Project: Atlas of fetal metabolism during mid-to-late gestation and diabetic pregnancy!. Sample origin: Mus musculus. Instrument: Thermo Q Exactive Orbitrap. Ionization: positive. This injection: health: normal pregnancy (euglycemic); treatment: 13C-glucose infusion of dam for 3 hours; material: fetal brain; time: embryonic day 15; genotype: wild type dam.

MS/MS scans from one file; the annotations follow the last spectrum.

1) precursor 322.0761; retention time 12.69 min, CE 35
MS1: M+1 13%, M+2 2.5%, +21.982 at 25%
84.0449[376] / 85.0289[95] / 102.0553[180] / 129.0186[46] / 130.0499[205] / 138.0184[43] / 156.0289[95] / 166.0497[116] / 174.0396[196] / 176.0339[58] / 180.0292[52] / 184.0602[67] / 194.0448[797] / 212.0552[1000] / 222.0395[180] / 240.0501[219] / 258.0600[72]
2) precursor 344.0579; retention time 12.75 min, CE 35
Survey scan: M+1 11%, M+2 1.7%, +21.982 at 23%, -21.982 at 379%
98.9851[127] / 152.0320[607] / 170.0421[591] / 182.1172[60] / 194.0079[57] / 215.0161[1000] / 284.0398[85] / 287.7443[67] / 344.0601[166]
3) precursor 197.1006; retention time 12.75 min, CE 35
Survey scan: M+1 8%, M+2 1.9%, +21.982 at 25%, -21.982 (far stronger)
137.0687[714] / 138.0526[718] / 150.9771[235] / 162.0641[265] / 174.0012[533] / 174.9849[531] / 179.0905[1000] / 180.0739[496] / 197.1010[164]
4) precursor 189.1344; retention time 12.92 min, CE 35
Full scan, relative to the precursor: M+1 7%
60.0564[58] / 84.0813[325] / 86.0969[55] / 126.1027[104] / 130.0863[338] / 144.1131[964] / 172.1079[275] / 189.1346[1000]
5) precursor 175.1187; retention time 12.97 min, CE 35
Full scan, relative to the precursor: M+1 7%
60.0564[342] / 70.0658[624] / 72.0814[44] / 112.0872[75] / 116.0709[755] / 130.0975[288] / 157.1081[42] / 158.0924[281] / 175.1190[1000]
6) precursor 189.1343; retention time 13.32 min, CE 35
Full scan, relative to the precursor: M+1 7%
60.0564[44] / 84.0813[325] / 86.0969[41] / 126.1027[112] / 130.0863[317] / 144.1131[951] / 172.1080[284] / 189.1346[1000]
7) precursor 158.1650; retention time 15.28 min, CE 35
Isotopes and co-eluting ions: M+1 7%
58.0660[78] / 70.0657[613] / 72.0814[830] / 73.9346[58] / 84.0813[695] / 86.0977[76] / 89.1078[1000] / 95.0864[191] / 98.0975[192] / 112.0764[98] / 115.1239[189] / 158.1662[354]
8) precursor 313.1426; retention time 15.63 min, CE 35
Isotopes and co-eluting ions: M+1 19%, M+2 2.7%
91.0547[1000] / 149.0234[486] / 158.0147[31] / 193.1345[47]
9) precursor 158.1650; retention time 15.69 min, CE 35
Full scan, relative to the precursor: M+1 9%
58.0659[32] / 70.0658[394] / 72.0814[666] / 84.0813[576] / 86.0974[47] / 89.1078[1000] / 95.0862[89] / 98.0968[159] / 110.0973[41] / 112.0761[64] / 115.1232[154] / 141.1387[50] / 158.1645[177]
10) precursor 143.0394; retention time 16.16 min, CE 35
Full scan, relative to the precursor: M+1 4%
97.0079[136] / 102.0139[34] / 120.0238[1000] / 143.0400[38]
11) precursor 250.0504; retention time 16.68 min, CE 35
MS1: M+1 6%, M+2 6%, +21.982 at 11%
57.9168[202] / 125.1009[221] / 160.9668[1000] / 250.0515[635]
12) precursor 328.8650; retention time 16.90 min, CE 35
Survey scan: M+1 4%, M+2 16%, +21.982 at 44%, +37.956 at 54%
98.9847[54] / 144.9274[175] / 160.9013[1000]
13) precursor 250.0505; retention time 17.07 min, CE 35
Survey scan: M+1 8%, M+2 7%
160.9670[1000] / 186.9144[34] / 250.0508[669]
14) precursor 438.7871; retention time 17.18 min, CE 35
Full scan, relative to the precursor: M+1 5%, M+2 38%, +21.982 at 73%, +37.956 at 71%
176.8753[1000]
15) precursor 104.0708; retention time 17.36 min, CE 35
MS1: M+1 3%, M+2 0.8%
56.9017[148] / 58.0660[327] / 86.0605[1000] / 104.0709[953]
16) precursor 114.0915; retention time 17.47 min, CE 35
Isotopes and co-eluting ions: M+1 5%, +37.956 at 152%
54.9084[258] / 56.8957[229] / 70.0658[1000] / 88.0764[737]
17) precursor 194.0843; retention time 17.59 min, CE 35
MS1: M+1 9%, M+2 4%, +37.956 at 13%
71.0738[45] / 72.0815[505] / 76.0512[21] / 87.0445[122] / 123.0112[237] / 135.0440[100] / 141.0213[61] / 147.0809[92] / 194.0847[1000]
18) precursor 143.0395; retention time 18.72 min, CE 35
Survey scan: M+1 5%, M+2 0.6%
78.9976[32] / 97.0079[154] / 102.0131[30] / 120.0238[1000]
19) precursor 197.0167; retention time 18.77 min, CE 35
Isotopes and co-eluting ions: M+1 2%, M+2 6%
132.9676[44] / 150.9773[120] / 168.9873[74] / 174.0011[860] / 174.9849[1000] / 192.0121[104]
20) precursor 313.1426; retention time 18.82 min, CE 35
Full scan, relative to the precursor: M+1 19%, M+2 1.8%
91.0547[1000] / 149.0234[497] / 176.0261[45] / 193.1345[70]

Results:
1 (322.0761): Ion C11H16NO10+, likely [M+H]+ of C11H15NO10; structure open. Class: Carboxylic acids and derivatives.
Annotated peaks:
84.0449 C4H6NO+
85.0289 C4H5O2+
102.0553 C4H8NO2+
129.0186 C5H5O4+ (C6H11NO6 lost)
130.0499 C5H8NO3+ (C6H8O7 lost)
138.0184 C6H4NO3+ (C5H12O7 lost)
156.0289 C6H6NO4+ (C5H10O6 lost)
166.0497 C8H8NO3+ (C3H8O7 lost)
174.0396 C6H8NO5+ (C5H8O5 lost)
176.0339 C9H6NO3+ (C2H10O7 lost)
180.0292 C8H6NO4+ (C3H10O6 lost)
184.0602 C8H10NO4+ (C3H6O6 lost)
194.0448 C9H8NO4+ (C2H8O6 lost)
212.0552 C9H10NO5+ (C2H6O5 lost)
222.0395 C10H8NO5+ (CH8O5 lost)
240.0501 C10H10NO6+ (CH6O4 lost)
258.0600 C10H12NO7+ (CH2O2 + H2O lost)
Structure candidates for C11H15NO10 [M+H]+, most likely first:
O=C(O)CCC(NC(=O)CC(O)(CC(=O)O)C(=O)O)C(=O)O: 30%
O=C(O)CCC(NC(=O)C(O)(CC(=O)O)CC(=O)O)C(=O)O: 23%
NC(CCC(=O)O)C(=O)OC(CC(=O)O)(CC(=O)O)C(=O)O: 5%
other: 42%
2 (344.0579): Ion C11H15NNaO10+, likely [M+Na]+ of C11H15NO10; structure open. Class: Carboxylic acids and derivatives.
Annotated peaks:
152.0320 C5H7NNaO3+ (C6H8O7 lost)
170.0421 C5H9NNaO4+ (C6H6O6 lost)
215.0161 C6H8NaO7+ (C5H7NO3 lost)
284.0398 C11H10NO8+ (H5NaO2 lost)
344.0601 C11H15NNaO10+ (precursor)
Structure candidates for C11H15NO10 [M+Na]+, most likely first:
O=C(O)CCC(NC(=O)CC(O)(CC(=O)O)C(=O)O)C(=O)O: 16%
O=C(O)CCC(NC(=O)C(O)(CC(=O)O)CC(=O)O)C(=O)O: 5%
NC(CCC(=O)OC(CC(=O)O)(CC(=O)O)C(=O)O)C(=O)O: 5%
NC(CCC(=O)O)C(=O)OC(CC(=O)O)(CC(=O)O)C(=O)O: 4%
other: 70%
3 (197.1006): C6H14N4O2, [M+Na]+: Arginine or an isomer (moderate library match). C(CCNC(=N)N)C(N)C(=O)O.
Annotated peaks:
137.0687 C5H10N2NaO+ (CH4N2O lost)
138.0526 C5H9NNaO2+ (CH5N3 lost)
179.0905 C6H12N4NaO+ (H2O lost)
180.0739 C6H11N3NaO2+ (NH3 lost)
197.1010 C6H14N4NaO2+ (precursor)
4 (189.1344): Putatively Homoarginine (C7H16N4O2, [M+H]+): N=C(N)NCCCCC(N)C(=O)O.
Annotated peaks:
84.0813 C5H10N+ (C2H7N3O2 lost)
86.0969 C5H12N+ (C2H5N3O2 lost)
126.1027 C6H12N3+ (CH5NO2 lost)
130.0863 C6H12NO2+ (CH5N3 lost)
144.1131 C6H14N3O+ (CH3NO lost)
172.1079 C7H14N3O2+ (NH3 lost)
189.1346 C7H17N4O2+ (precursor)
5 (175.1187): [M+H]+ of Arginine (C6H14N4O2); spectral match. N=C(N)NCCCC(N)C(=O)O.
Annotated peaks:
70.0658 C4H8N+ (C2H7N3O2 lost)
72.0814 C4H10N+ (C2H5N3O2 lost)
112.0872 C5H10N3+ (CH5NO2 lost)
116.0709 C5H10NO2+ (CH5N3 lost)
130.0975 C5H12N3O+ (CH3NO lost)
157.1081 C6H13N4O+ (H2O lost)
158.0924 C6H12N3O2+ (NH3 lost)
175.1190 C6H15N4O2+ (precursor)
6 (189.1343): Homoarginine, C7H16N4O2, [M+H]+, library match (level 2). SMILES N=C(N)NCCCCC(N)C(=O)O. Class: Carboxylic acids and derivatives.
Annotated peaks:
84.0813 C5H10N+ (C2H7N3O2 lost)
86.0969 C5H12N+ (C2H5N3O2 lost)
126.1027 C6H12N3+ (CH5NO2 lost)
130.0863 C6H12NO2+ (CH5N3 lost)
144.1131 C6H14N3O+ (CH3NO lost)
172.1080 C7H14N3O2+ (NH3 lost)
189.1346 C7H17N4O2+ (precursor)
7 (158.1650): Ion C8H20N3+, likely [M+H]+ of C8H19N3; structure open. Class: Organonitrogen compounds. Estimated probability 0.96.
Annotated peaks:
58.0660 C3H8N+ (C5H12N2 lost)
70.0657 C4H8N+ (C4H12N2 lost)
72.0814 C4H10N+ (C4H10N2 lost)
84.0813 C5H10N+ (C3H10N2 lost)
89.1078 C4H13N2+ (C4H7N lost)
98.0975 C6H12N+ (C2H8N2 lost)
115.1239 C6H15N2+ (C2H5N lost)
158.1662 C8H20N3+ (precursor)
Structure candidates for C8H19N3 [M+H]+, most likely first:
NCC=CCNCCCCN (in silico): 15%
CNCCCNCC=CCN (in silico): 3%
other: 82%
8 (313.1426): The ion is C19H21O4+. Class: Benzene and substituted derivatives.
Annotated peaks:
91.0547 C7H7+
149.0234 C8H5O3+ (C11H16O lost)
9 (158.1650): Ion C8H20N3+, likely [M+H]+ of C8H19N3; structure open. Class: Organonitrogen compounds.
Annotated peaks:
70.0658 C4H8N+ (C4H12N2 lost)
72.0814 C4H10N+ (C4H10N2 lost)
84.0813 C5H10N+ (C3H10N2 lost)
86.0974 C5H12N+ (C3H8N2 lost)
89.1078 C4H13N2+ (C4H7N lost)
98.0968 C6H12N+ (C2H8N2 lost)
115.1232 C6H15N2+ (C2H5N lost)
141.1387 C8H17N2+ (NH3 lost)
158.1645 C8H20N3+ (precursor)
Structure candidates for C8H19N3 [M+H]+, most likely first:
NCC=CCNCCCCN (in silico): 15%
CNCCCNCC=CCN (in silico): 3%
other: 82%
10 (143.0394): Unknown.
11 (250.0504): The ion is C7H17KNO4S+. Another ion of the same compound would help confirm this. Estimated probability 0.97.
Annotated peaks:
160.9668 C3H6KO3S+ (C4H11NO lost)
250.0515 C7H17KNO4S+ (precursor)
12 (328.8650): Unknown.
13 (250.0505): The ion is C7H17KNO4S+. Another ion of the same compound would help confirm this. Estimated probability 0.94.
Annotated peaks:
160.9670 C3H6KO3S+ (C4H11NO lost)
250.0508 C7H17KNO4S+ (precursor)
14 (438.7871): Unassigned.
15 (104.0708): The ion is C4H10NO2+. Estimated probability 0.90.
Annotated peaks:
58.0660 C3H8N+ (CH2O2 lost)
86.0605 C4H8NO+ (H2O lost)
104.0709 C4H10NO2+ (precursor)
16 (114.0915): The ion is C6H12NO+. Estimated probability 0.92.
Annotated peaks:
70.0658 C4H8N+ (C2H4O lost)
88.0764 C4H10NO+ (C2H2 lost)
Structure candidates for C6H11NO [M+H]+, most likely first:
2,4,5-trimethyl-2,5-dihydro-1,3-oxazole, CC1=NC(C)OC1C: 26%
other: 74%
17 (194.0843): Tentative composition C7H16NO3S+.
Annotated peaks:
72.0815 C4H10N+ (C3H6O3S lost)
87.0445 C4H7O2+ (C3H9NOS lost)
123.0112 C3H7O3S+ (C4H9N lost)
194.0847 C7H16NO3S+ (precursor)
18 (143.0395): Unknown.
19 (197.0167): Unassigned.
20 (313.1426): The ion is C19H21O4+. Class: Benzene and substituted derivatives. Estimated probability 1.00.
Annotated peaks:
91.0547 C7H7+
149.0234 C8H5O3+ (C11H16O lost)
